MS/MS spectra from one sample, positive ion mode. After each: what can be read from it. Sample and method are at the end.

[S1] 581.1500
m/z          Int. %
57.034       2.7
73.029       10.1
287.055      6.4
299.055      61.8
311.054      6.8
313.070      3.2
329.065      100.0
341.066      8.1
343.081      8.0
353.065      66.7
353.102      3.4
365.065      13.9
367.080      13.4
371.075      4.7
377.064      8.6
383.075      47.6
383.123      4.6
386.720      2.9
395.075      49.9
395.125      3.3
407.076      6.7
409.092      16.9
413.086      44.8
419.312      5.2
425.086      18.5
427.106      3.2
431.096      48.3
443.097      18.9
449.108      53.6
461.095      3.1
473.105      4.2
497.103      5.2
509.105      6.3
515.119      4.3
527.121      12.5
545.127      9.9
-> Ion formula C26H29O15+; adduct and structure open. Likely class: Flavonoids. Elutes at 3.7 min.
Assigned peaks: 73.029 C3H5O2+; 287.055 C15H11O6+; 299.055 C16H11O6+; 311.054 C17H11O6+; 329.065 C17H13O7+; 341.066 C18H13O7+; 343.081 C18H15O7+; 353.065 C19H13O7+; 367.080 C20H15O7+; 371.075 C19H15O8+; 383.075 C20H15O8+; 413.086 C21H17O9+; 431.096 C21H19O10+; 443.097 C22H19O10+; 449.108 C21H21O11+; 515.119 C25H23O12+ (CH6O3 lost); 527.121 C26H23O12+ (3 H2O lost); 545.127 C26H25O13+ (2 H2O lost)

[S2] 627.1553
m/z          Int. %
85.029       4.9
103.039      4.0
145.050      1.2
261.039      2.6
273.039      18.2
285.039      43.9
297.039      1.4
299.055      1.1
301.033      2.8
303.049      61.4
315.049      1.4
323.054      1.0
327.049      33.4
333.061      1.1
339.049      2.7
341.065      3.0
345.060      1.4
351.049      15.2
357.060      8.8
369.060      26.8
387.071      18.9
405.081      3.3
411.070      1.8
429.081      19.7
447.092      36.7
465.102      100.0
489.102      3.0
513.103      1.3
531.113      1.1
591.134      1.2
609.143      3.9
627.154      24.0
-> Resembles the [M+H]+ spectrum of Neomangiferin (O=c1c2cc(OC3OC(CO)C(O)C(O)C3O)c(O)cc2oc2cc(O)c(C3OC(CO)C(O)C(O)C3O)c(O)c12, m/z 585.1450); the precursor differs by +C2H2O. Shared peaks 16, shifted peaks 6. Ion C27H31O17+, neutral C27H30O17. The link is tentative. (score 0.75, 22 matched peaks). Elutes at 3.7 min.
Assigned peaks: 85.029 C4H5O2+; 261.039 C13H9O6+; 273.039 C14H9O6+; 285.039 C15H9O6+; 297.039 C16H9O6+; 299.055 C16H11O6+; 301.033 C15H9O7+; 303.049 C15H11O7+; 315.049 C16H11O7+; 323.054 C18H11O6+; 327.049 C17H11O7+; 339.049 C18H11O7+; 341.065 C18H13O7+; 345.060 C17H13O8+; 357.060 C18H13O8+; 369.060 C19H13O8+; 387.071 C19H15O9+; 405.081 C19H17O10+; 429.081 C21H17O10+; 447.092 C21H19O11+; 465.102 C21H21O12+; 489.102 C23H21O12+; 531.113 C25H23O13+ (C2H8O4 lost); 591.134 C27H27O15+ (2 H2O lost); 609.143 C27H29O16+ (H2O lost); 627.154 C27H31O17+ (precursor)

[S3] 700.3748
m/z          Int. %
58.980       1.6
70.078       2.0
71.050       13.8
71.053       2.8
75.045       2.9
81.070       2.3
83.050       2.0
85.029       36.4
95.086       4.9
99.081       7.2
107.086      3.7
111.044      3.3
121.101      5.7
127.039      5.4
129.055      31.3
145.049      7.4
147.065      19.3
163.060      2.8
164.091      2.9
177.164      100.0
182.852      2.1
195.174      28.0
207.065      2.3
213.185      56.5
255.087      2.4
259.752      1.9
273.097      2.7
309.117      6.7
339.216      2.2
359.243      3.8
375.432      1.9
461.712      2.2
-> Ion C31H58NO16+, likely [M+NH4]+ of C31H54O16; structure open. Elutes at 3.7 min.
Assigned peaks: 71.050 C4H7O+; 85.029 C4H5O2+; 95.086 C7H11+; 99.081 C6H11O+; 121.101 C9H13+; 127.039 C6H7O3+; 129.055 C6H9O3+; 145.049 C6H9O4+; 147.065 C6H11O4+; 177.164 C13H21+; 195.174 C13H23O+; 213.185 C13H25O2+; 309.117 C12H21O9+

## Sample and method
Sample origin: Iris germanica
MS platform: Orbitrap Fusion
Material: leaf
Setting: botanical garden, adult live plants
Title: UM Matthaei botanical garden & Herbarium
Tags: Plant peptides
